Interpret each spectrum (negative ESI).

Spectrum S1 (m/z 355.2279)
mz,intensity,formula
163.113,3,
265.122,2,
280.147,5,
307.169,2,
337.217,100,C23H29O2- loss of H2O
338.221,15,
C23H31O3-; most likely C23H32O3 as [M-H]-. No structure assigned. Class: Benzene and substituted derivatives. Confidence 0.99. CE 27.5.
Chance of each structure for C23H32O3 [M-H]-: Cc1cc(O)c(C(C)(C)C)cc1C(O)c1cc(C(C)(C)C)c(O)cc1C (in silico): 15%; Cc1cc(C(O)c2cc(C)c(O)c(C(C)(C)C)c2)cc(C(C)(C)C)c1O (in silico): 3%; other: 82%

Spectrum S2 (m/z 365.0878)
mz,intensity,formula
59.014,3,
101.024,2,
158.037,15,C10H6O2-•
159.045,5,C10H7O2-
171.045,2,C11H7O2- loss of C6H10O7
201.056,3,C12H9O3- loss of C5H8O6
202.027,100,C11H6O4-•
203.032,10,
213.056,3,C13H9O3- loss of C4H8O6
365.088,41,precursor
[M-H]-, C17H18O9, c1(C(=O)O)cc(OC2OC(CO)C(O)C(O)C2O)c2ccccc2c1O, 1-hydroxy-4-[(2S,3R,4S,5S,6R)-3,4,5-trihydroxy-6-(hydroxymethyl)oxan-2-yl]oxynaphthalene-2-carboxylic acid [level 2] No standard was run, so an isomer is possible. Compound class: Organic oxygen compounds > Organooxygen compounds. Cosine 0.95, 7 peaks. CE 27.5.

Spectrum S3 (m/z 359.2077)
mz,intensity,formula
57.034,4,C3H5O-
59.014,25,C2H3O2-
97.066,15,C6H9O-
123.082,10,C8H11O-
125.097,100,C8H13O-
126.101,6,
171.103,2,
187.098,7,C9H15O4- loss of C9H16O3
279.197,5,C17H27O3- loss of CH4O4
297.207,8,C17H29O4- loss of CH2O3
299.186,24,C16H27O5- loss of C2H4O2
300.190,3,
341.197,11,C18H29O6- loss of H2O
359.208,79,precursor
The ion is C18H31O7-. Confidence 1.00. CE 27.5.

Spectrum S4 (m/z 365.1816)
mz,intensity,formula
59.014,100,C2H3O2-
71.014,58,C3H3O2-
73.029,16,C3H5O2-
85.030,11,C4H5O2-
89.024,73,C3H5O3-
97.066,6,
101.024,35,C4H5O3-
113.025,24,C5H5O3-
119.035,33,C4H7O4-
143.035,7,
161.046,12,C6H9O5-
179.056,21,
203.129,47,C10H19O4- loss of C6H10O5
365.182,38,precursor
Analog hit: 2-(6-hydroxy-2,6-dimethylocta-2,7-dienoxy)-6-(hydroxymethyl)oxane-3,4,5-triol | C=CC(C)(O)CCC=C(C)COC1OC(CO)C(O)C(O)C1O | [M-H]- | delta +34.0055 | +H2O2. Formula C16H30O9, [M-H]-. Suggests two hydroxyls across a double bond. The link is tentative. CE 27.5.

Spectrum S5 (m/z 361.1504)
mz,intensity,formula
59.014,36,C2H3O2-
61.988,5,
71.014,22,C3H3O2-
83.014,4,C4H3O2-
85.029,5,C4H5O2-
89.024,18,C3H5O3-
101.025,15,C4H5O3-
107.087,17,C8H11-
113.025,8,C5H5O3-
119.035,6,C4H7O4-
120.996,6,
181.087,25,C10H13O3- loss of C6H12O6
199.098,28,C10H15O4- loss of C6H10O5
361.150,100,precursor
The ion is C16H25O9-. Confidence 1.00. CE 27.5.

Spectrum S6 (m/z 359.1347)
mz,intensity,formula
59.014,100,C2H3O2-
71.014,8,C3H3O2-
85.029,3,
89.024,3,
101.025,5,C4H5O3-
113.024,5,C5H5O3-
119.050,3,
123.009,3,
137.061,57,C8H9O2-
138.033,5,
153.055,2,
161.046,10,C6H9O5- loss of C10H14O4
182.022,3,
197.045,9,C9H9O5- loss of C7H14O4
The ion is C16H23O9-. Class: Organooxygen compounds. Confidence 1.00. CE 27.5.

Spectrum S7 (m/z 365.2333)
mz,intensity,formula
59.014,2,
105.019,5,C3H5O4-
277.217,100,C18H29O2- loss of C3H4O3
278.221,12,
C21H33O5-; most likely C21H34O5 as [M-H]-. No structure assigned. Confidence 0.99. CE 27.5.

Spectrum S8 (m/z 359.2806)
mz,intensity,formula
57.035,1,C3H5O-
59.014,2,C2H3O2-
70.049,1,
127.113,1,C8H15O-
141.092,2,C8H13O2-
143.072,3,C7H11O3-
173.118,4,C9H17O3- loss of C11H22O2
299.186,1,
311.260,1,C19H35O3- loss of CH4O2
313.238,7,C18H33O4- loss of C2H6O
341.196,1,
341.270,2,C20H37O4- loss of H2O
357.265,1,
359.280,100,precursor
C20H39O5-; most likely C20H40O5 as [M-H]-. No structure assigned. Class: Fatty Acyls. Confidence 0.98. CE 27.5.
Chance of each structure for C20H40O5 [M-H]-: ethyl 9,10,18-trihydroxyoctadecanoate, CCOC(=O)CCCCCCCC(O)C(O)CCCCCCCCO: 26%; CCOC(CCCCCCCCO)C(O)CCCCCCCC(=O)O (in silico): 7%; CCCCCCCCC(O)C(CC(O)CCCCCC(=O)O)OCC (in silico): 4%; other: 63%

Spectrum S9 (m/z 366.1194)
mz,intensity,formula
59.014,25,C2H3O2-
71.014,12,C3H3O2-
72.993,4,
75.009,4,C2H3O3-
89.025,11,C3H5O3-
101.024,7,C4H5O3-
113.025,4,C5H5O3-
116.051,8,C8H6N-
142.066,100,C10H8N-
143.070,7,
158.061,12,C10H8NO-
186.056,49,C11H8NO2- loss of C6H12O6
204.067,30,C11H10NO3- loss of C6H10O5
366.119,71,precursor
C17H20NO8-; most likely C17H21NO8 as [M-H]-. No structure assigned. Class: Indoles and derivatives. Confidence 1.00. CE 27.5.
Chance of each structure for C17H21NO8 [M-H]-: O=C(O)C(Cc1c[nH]c2ccccc12)OC1OC(CO)C(O)C(O)C1O (in silico): 22%; O=C(OC1OC(CO)C(O)C(O)C1O)C(O)Cc1cc2ccccc2[nH]1: 5%; other: 73%

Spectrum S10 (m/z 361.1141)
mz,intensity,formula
59.014,43,C2H3O2-
61.988,19,
71.014,20,C3H3O2-
72.975,8,
85.029,7,C4H5O2-
101.024,8,C4H5O3-
113.024,11,C5H5O3-
123.009,100,
124.016,10,C6H4O3-•
138.032,76,C7H6O3-•
139.040,25,C7H7O3-
161.046,29,C6H9O5-
181.050,10,C9H9O4- loss of C6H12O6
301.093,31,C13H17O8- loss of C2H4O2
The ion is C15H21O10-. Class: Organooxygen compounds. Confidence 1.00. CE 27.5.

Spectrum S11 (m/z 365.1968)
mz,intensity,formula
57.034,12,C3H5O-
59.014,100,C2H3O2-
83.050,5,C5H7O-
96.960,4,
109.066,4,C7H9O-
111.081,4,C7H11O-
151.076,5,C9H11O2-
259.207,9,C18H27O- loss of C2H2O5
277.218,20,C18H29O2- loss of C2O4
303.195,6,
321.208,28,C19H29O4- loss of CO2
322.210,4,
347.186,4,
365.197,92,precursor
C20H29O6-; most likely C20H30O6 as [M-H]-. No structure assigned. Confidence 0.97. CE 27.5.

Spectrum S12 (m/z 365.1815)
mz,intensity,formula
59.014,27,C2H3O2-
71.014,16,C3H3O2-
83.014,2,C4H3O2-
85.030,5,C4H5O2-
89.024,14,C3H5O3-
101.024,12,C4H5O3-
113.024,6,C5H5O3-
119.035,5,C4H7O4-
127.113,4,C8H15O-
157.123,15,C9H17O2-
185.119,3,C10H17O3- loss of C6H12O6
203.129,41,C10H19O4- loss of C6H10O5
204.133,4,
365.181,100,precursor
C16H29O9-; most likely C16H30O9 as [M-H]-. No structure assigned. Confidence 0.99. CE 27.5.

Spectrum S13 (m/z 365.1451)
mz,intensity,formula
57.034,100,C3H5O-
59.014,90,C2H3O2-
61.988,19,
71.014,21,C3H3O2-
73.029,8,C3H5O2-
85.029,9,C4H5O2-
99.045,74,C5H7O2-
101.024,33,C4H5O3-
113.025,9,C5H5O3-
125.024,18,C6H5O3-
161.046,9,C6H9O5-
167.035,8,C8H7O4- loss of C7H18O6
221.103,32,C9H17O6- loss of C6H8O4
365.141,9,
The ion is C15H25O10-. Class: Saccharolipids. Confidence 1.00. CE 27.5.

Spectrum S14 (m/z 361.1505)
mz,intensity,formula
59.014,38,C2H3O2-
61.988,5,
71.014,24,C3H3O2-
72.993,4,C2HO3-
85.029,4,C4H5O2-
89.024,19,C3H5O3-
101.025,16,C4H5O3-
107.087,18,C8H11-
113.025,6,C5H5O3-
119.035,7,C4H7O4-
120.997,4,
181.087,26,C10H13O3- loss of C6H12O6
199.098,28,C10H15O4- loss of C6H10O5
361.150,100,precursor
The ion is C16H25O9-. Confidence 1.00. CE 27.5.

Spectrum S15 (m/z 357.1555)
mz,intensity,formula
59.014,100,C2H3O2-
71.014,95,C3H3O2-
73.029,11,C3H5O2-
83.014,8,C4H3O2-
85.030,27,C4H5O2-
89.024,72,C3H5O3-
95.014,8,C5H3O2-
101.024,49,C4H5O3-
113.025,39,C5H5O3-
119.035,30,C4H7O4-
161.046,25,C6H9O5- loss of C11H16O3
177.092,24,
179.057,6,
357.151,10,
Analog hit: 2-[1-hydroxy-1-(4-methoxyphenyl)propan-2-yl]oxy-6-(hydroxymethyl)oxane-3,4,5-triol | COc1ccc(C(O)C(C)OC2OC(CO)C(O)C(O)C2O)cc1 | [M-H]- | delta +14.0157 | +CH2. Formula C17H26O8, [M-H]-. Suggests one more CH2 (methylated form or homolog). CE 27.5.

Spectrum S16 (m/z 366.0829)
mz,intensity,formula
116.051,4,
160.040,100,C9H6NO2-
161.044,6,
204.030,4,C10H6NO4- loss of C6H10O5
366.083,18,precursor
C16H16NO9-; most likely C16H17NO9 as [M-H]-. No structure assigned. Confidence 1.00. CE 27.5.
Chance of each structure for C16H17NO9 [M-H]-: Xanthurenate-8-O-glucoside, O=C(O)c1cc(O)c2cccc(OC3OC(CO)C(O)C(O)C3O)c2n1: 35%; Zeanoside B, O=C(O)c1cc(=O)[nH]c2c(OC3OC(CO)C(O)C(O)C3O)cccc12: 16%; O=C(O)c1cc(OC2OC(CO)C(O)C(O)C2O)nc2c(O)cccc12 (in silico): 3%; other: 46%

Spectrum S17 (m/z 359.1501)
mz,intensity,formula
59.014,6,C2H3O2-
164.048,27,C9H8O3-•
179.071,14,C10H11O3- loss of C10H12O3
185.061,9,C12H9O2- loss of C8H14O4
187.098,6,C9H15O4- loss of C11H8O2
195.045,8,C13H7O2- loss of C7H16O4
213.056,42,C13H9O3- loss of C7H14O3
223.040,7,
224.047,7,
241.051,100,C14H9O4- loss of C6H14O2
242.054,9,
256.074,60,C15H12O4-•
257.077,9,
271.098,65,C16H15O4- loss of C4H8O2
C20H23O6-; most likely C20H24O6 as [M-H]-. No structure assigned. Confidence 0.99. CE 27.5.

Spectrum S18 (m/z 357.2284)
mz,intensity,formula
57.035,5,
111.081,5,
121.030,6,
125.097,6,C8H13O-
127.113,3,C8H15O-
139.113,66,C9H15O-
153.128,3,C10H17O-
173.118,36,C9H17O3- loss of C10H16O3
183.103,18,C10H15O3- loss of C9H18O3
201.113,19,C10H17O4- loss of C9H16O2
215.129,3,
295.228,6,
339.219,6,
357.229,100,precursor
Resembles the [M-H]- spectrum of Cyclohexane-1,2-dicarboxylic mono carboxyisooctyl ester (CC(CCCOC(=O)C1CCCCC1C(=O)O)CCCC(=O)O, m/z 327.1813); the precursor differs by +C2H6. That gives C19H34O6 ([M-H]-). The scaffold is a hypothesis. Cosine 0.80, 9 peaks. CE 27.5.

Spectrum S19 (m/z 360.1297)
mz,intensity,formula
59.014,19,C2H3O2-
61.988,3,
69.899,3,
71.014,12,C3H3O2-
89.025,10,C3H5O3-
101.024,5,C4H5O3-
113.024,4,C5H5O3-
119.035,3,
136.077,52,C8H10NO-
137.080,3,
138.020,4,
180.067,100,C9H10NO3- loss of C6H12O6
181.070,6,
360.132,14,precursor
C15H22NO9-; most likely C15H23NO9 as [M-H]-. No structure assigned. Confidence 0.96. CE 27.5.

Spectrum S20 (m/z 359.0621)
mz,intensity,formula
59.014,7,C2H3O2-
71.014,5,C3H3O2-
83.014,16,C4H3O2-
109.030,8,C6H5O2-
125.024,40,C6H5O3-
138.032,6,
151.004,15,
153.019,100,C7H5O4-
154.023,5,
178.998,5,
182.022,5,
197.045,11,C9H9O5- loss of C5H6O6
315.072,9,C13H15O9- loss of CO2
359.062,9,precursor
C14H15O11-; most likely C14H16O11 as [M-H]-. No structure assigned. Class: Organooxygen compounds. Confidence 0.99. CE 27.5.
Chance of each structure for C14H16O11 [M-H]-: O=C(O)C(=O)c1c(O)cc(OC2OC(CO)C(O)C(O)C2O)cc1O (in silico): 9%; O=C(O)C(=O)c1c(O)cc(O)cc1OC1OC(CO)C(O)C(O)C1O (in silico): 4%; other: 87%

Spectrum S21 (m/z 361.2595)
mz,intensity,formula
59.014,100,C2H3O2-
82.020,9,
99.926,9,
317.248,14,
The ion is C19H37O6-. Confidence 0.92. CE 27.5.

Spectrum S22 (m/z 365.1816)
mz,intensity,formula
57.034,2,
59.014,100,C2H3O2-
61.988,60,
71.014,8,C3H3O2-
73.030,2,
85.030,3,
89.024,5,C3H5O3-
101.024,5,C4H5O3-
113.025,4,
119.035,4,
161.046,3,
285.125,3,
305.162,3,
365.182,8,precursor
The ion is C16H29O9-. Class: Fatty Acyls. Confidence 1.00. CE 27.5.

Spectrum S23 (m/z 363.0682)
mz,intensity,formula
59.014,10,C2H3O2-
61.988,100,
71.014,4,
89.024,2,
101.024,2,
Level 4: C12H15N2O11-. CE 27.5.

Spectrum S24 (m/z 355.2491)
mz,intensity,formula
59.014,6,C2H3O2-
61.988,2,
71.050,1,C4H7O-
97.066,2,C6H9O-
125.097,2,C8H13O-
139.113,3,C9H15O-
227.166,3,C13H23O3- loss of C7H12O2
239.165,1,C14H23O3- loss of C6H12O2
295.228,4,C18H31O3- loss of C2H4O2
307.228,3,C19H31O3- loss of CH4O2
325.239,20,C19H33O4- loss of CH2O
326.242,3,
337.238,3,
355.249,100,precursor
The ion is C20H35O5-. Confidence 1.00. CE 27.5.

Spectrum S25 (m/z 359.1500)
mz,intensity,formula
59.014,5,C2H3O2-
121.030,9,C7H5O2-
149.024,100,C8H5O3-
149.060,6,C9H9O2-
150.033,34,C8H6O3-•
164.048,16,C9H8O3-•
165.056,28,C9H9O3- loss of C11H14O3
195.066,8,C10H11O4- loss of C10H12O2
284.032,8,
296.105,29,
299.056,11,
311.129,76,C19H19O4- loss of CH4O2
312.133,13,
341.138,5,
C20H23O6-; most likely C20H24O6 as [M-H]-. No structure assigned. Confidence 0.99. CE 27.5.

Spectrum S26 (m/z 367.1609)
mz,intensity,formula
59.014,49,C2H3O2-
71.014,56,C3H3O2-
73.030,22,C3H5O2-
83.014,12,C4H3O2-
85.030,25,C4H5O2-
89.025,22,C3H5O3-
99.009,8,C4H3O3-
101.024,59,C4H5O3-
113.025,20,C5H5O3-
131.035,15,C5H7O4-
161.046,18,C6H9O5-
235.119,100,C10H19O6- loss of C5H8O4
236.122,6,
367.161,46,precursor
The ion is C15H27O10-. Confidence 1.00. CE 27.5.

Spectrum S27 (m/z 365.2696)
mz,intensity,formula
59.014,3,C2H3O2-
85.066,3,C5H9O-
95.050,1,C6H7O-
107.053,1,
126.146,1,
165.850,1,
199.133,2,
279.196,17,C17H27O3- loss of C5H10O
280.201,2,
283.266,1,C18H35O2- loss of C4H2O2
347.260,6,C22H35O3- loss of H2O
348.264,1,
365.270,100,precursor
C22H37O4-; most likely C22H38O4 as [M-H]-. No structure assigned. Confidence 0.99. CE 27.5.
Chance of each structure for C22H38O4 [M-H]-: CCCCC(O)c1oc(CCCCCCCCCCC(=O)O)c(C)c1C (in silico): 9%; CC(C)=CCCC(C)(O)CCC1CCC(=O)C1CCCCCCC(=O)O: 6%; other: 85%

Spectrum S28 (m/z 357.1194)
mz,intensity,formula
59.014,18,C2H3O2-
71.014,12,C3H3O2-
89.024,8,C3H5O3-
101.024,5,C4H5O3-
108.022,9,C6H4O2-•
109.030,9,C6H5O2-
123.045,10,C7H7O2-
162.032,32,C9H6O3-•
177.056,10,C10H9O3- loss of C6H12O6
179.035,13,C9H7O4- loss of C7H14O5
180.043,11,C9H8O4-•
195.066,19,C10H11O4- loss of C6H10O5
342.096,6,C15H18O9-•
357.119,100,precursor
C16H21O9-; most likely C16H22O9 as [M-H]-. No structure assigned. Class: Organooxygen compounds. Confidence 0.99. CE 27.5.
Chance of each structure for C16H22O9 [M-H]-: COc1cc(C(=O)C(C)OC2OC(CO)C(O)C(O)C2O)ccc1O (in silico): 18%; other: 82%

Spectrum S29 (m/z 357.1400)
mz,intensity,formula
59.014,79,C2H3O2-
61.988,100,
68.996,35,
71.014,48,C3H3O2-
75.009,16,C2H3O3-
89.024,100,C3H5O3-
101.025,29,C4H5O3-
108.022,54,C6H4O2-•
112.986,52,
113.024,22,C5H5O3-
119.035,21,C4H7O4-
123.045,53,C7H7O2-
161.045,12,C6H9O5- loss of C7H16O6
297.120,27,C11H21O9- loss of C2H4O2
The ion is C13H25O11-. Confidence 1.00. CE 27.5.

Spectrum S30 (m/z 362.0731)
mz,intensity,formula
59.014,30,C2H3O2-
61.988,100,
71.014,26,C3H3O2-
73.030,5,C3H5O2-
85.030,9,C4H5O2-
89.025,19,C3H5O3-
93.035,16,C6H5O-
101.024,15,C4H5O3-
113.024,9,C5H5O3-
119.035,8,C4H7O4-
137.025,40,C7H5O3-
161.046,5,C6H9O5-
201.113,11,
299.078,3,
Precursor ion composition C13H16NO11-; no structure assigned. CE 27.5.

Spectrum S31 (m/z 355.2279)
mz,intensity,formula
122.037,10,C7H6O2-•
135.045,28,C8H7O2-
163.113,52,C11H15O- loss of C12H16O2
164.084,17,C10H12O2-•
177.092,70,C11H13O2- loss of C12H18O
178.100,22,C11H14O2-•
179.108,75,C11H15O2- loss of C12H16O
191.108,14,C12H15O2- loss of C11H16O
193.087,11,C11H13O3- loss of C12H18
298.157,53,C19H22O3-•
337.218,47,C23H29O2- loss of H2O
340.204,79,C22H28O3-•
341.208,14,
355.228,100,precursor
C23H31O3-; most likely C23H32O3 as [M-H]-. No structure assigned. Confidence 0.99. CE 27.5.

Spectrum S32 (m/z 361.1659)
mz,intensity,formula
57.035,34,C3H5O-
59.014,9,C2H3O2-
135.045,5,C8H7O2-
149.025,10,C8H5O3-
159.082,9,C11H11O-
164.048,20,C9H8O3-•
165.055,5,
179.071,17,C10H11O3- loss of C10H14O3
189.128,13,C13H17O- loss of C7H8O5
215.144,21,C15H19O- loss of C5H6O5
273.186,11,C18H25O2- loss of C2O4
299.165,6,
317.175,13,
361.166,100,precursor
C20H25O6-; most likely C20H26O6 as [M-H]-. No structure assigned. Confidence 0.96. CE 27.5.
Chance of each structure for C20H26O6 [M-H]-: Gibberellin A19, C=C1CC23CC1(O)CCC2C1(C=O)CCCC(C)(C(=O)O)C1C3C(=O)O: 10%; other: 90%

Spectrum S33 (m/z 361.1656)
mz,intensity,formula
59.014,4,
71.014,4,
93.035,4,C6H5O-
109.030,7,C6H5O2-
121.030,31,C7H5O2- (*c1ccc(O)c(OC)c1)
122.038,22,C7H6O2-•
135.045,4,C8H7O2- (*Cc1ccc(O)c(OC)c1)
137.024,4,C7H5O3-
147.045,13,C9H7O2-
161.061,4,C10H9O2-
165.056,35,C9H9O3- loss of C11H16O3
179.071,14,C10H11O3- (*C(CO)Cc1ccc(O)c(OC)c1)
346.142,12,C19H22O6-•
361.163,100,precursor
[M-H]-, C20H26O6, COc1cc(CC(CO)C(CO)Cc2ccc(O)c(OC)c2)ccc1O, Secoisolariciresinol [level 2]. Class: Lignans, neolignans and related compounds / Dibenzylbutane lignans. CE 27.5.

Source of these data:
Organism listed for the study: Laurus nobilis
Instrument: Q Exactive
Project: Reference metabolome of Laurus nobilis, several tissues, redundant spectra removed
